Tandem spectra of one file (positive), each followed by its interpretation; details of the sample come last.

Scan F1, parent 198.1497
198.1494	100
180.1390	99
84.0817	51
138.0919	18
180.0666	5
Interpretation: Ion formula C11H20NO2+; adduct and structure open. (p = 0.99). Observed at 4.2 min.
Assigned peaks: 84.0817: C5H10N+ (loss of C6H10O2); 138.0919: C8H12NO+ (loss of C3H8O); 180.1390: C11H18NO+ (loss of H2O); 198.1494: precursor

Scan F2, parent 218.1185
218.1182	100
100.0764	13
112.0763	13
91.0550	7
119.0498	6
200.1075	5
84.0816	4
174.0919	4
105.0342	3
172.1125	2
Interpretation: Ion formula C13H16NO2+; adduct and structure open. (p = 1.00). Observed at 4.2 min.
Assigned peaks: 84.0816: C5H10N+ (loss of C8H6O2); 91.0550: C7H7+ (loss of C6H9NO2); 100.0764: C5H10NO+ (loss of C8H6O); 105.0342: C7H5O+ (loss of C6H11NO); 112.0763: C6H10NO+ (loss of C7H6O); 119.0498: C8H7O+ (loss of C5H9NO); 172.1125: C12H14N+ (loss of CH2O2); 174.0919: C11H12NO+ (loss of C2H4O); 200.1075: C13H14NO+ (loss of H2O); 218.1182: precursor

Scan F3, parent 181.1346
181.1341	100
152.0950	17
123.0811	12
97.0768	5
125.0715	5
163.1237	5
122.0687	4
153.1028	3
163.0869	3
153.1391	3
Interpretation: Ion formula C10H17N2O+; adduct and structure open. (p = 0.91). Observed at 4.2 min.
Assigned peaks: 97.0768: C5H9N2+ (loss of C5H8O); 123.0811: C8H11O+ (loss of C2H6N2); 125.0715: C6H9N2O+ (loss of C4H8); 152.0950: C8H12N2O+•; 153.1028: C8H13N2O+ (loss of C2H4); 153.1391: C9H17N2+ (loss of CO); 163.1237: C10H15N2+ (loss of H2O); 181.1341: precursor

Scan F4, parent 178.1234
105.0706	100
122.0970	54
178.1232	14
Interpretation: Level 2: N-Phenethylpropionamide | C11H15NO | [M+H]+ | CCC(=O)NCCc1ccccc1. Observed at 4.3 min.
Assigned peaks: 105.0706: C8H9+ from *CCc1ccccc1; 122.0970: C8H12N+ from *NCCc1ccccc1; 178.1232: precursor

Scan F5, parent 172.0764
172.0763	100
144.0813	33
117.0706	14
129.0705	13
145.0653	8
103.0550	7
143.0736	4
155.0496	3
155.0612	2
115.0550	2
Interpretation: Ion formula C11H10NO+; adduct and structure open. (p = 1.00). Observed at 4.2 min.
Assigned peaks: 103.0550: C8H7+ (loss of C3H3NO); 115.0550: C9H7+ (loss of C2H3NO); 117.0706: C9H9+ (loss of C2HNO); 129.0705: C10H9+ (loss of HNCO); 143.0736: C10H9N+•; 144.0813: C10H10N+ (loss of CO); 145.0653: C10H9O+ (loss of HCN); 155.0496: C11H7O+ (loss of NH3); 172.0763: precursor

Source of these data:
The study covers: Epicoccum, Bacillus
MS platform: Q Exactive
Preparation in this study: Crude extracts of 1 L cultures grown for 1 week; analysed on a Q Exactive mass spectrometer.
Study design: Crude extracts of fungal and bacterial strains isolated from citrus trees under high citrus greening (HLB) pressure were profiled by LC-MS. All strains inhibited Liberibacter crescens in vitro. The design has no replicated comparison groups.
Material: crude extract of culture
Time: 1 week
Title: Florida Citrus Strains crude extracts - 02212020
MassIVE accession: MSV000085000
